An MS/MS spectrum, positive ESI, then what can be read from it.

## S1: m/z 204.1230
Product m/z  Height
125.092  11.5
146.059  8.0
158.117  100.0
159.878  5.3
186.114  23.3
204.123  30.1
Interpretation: Composition C9H18NO4+; not identified further. (p = 0.99). Elutes at 2.5 min.
Peak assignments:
- 204.123 = C9H18NO4+ precursor
- 186.114 = C9H16NO3+ (loss of H2O)
- 158.117 = C8H16NO2+ (loss of CH2O2)

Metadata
Organism or sample type: Homo sapiens
Mass spectrometer: maXis
Preparation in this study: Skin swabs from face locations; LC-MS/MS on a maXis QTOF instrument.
This injection: material: facial skin swab; time: day 14, 24 hours after use; treatment: Colgate facial cleanser
Data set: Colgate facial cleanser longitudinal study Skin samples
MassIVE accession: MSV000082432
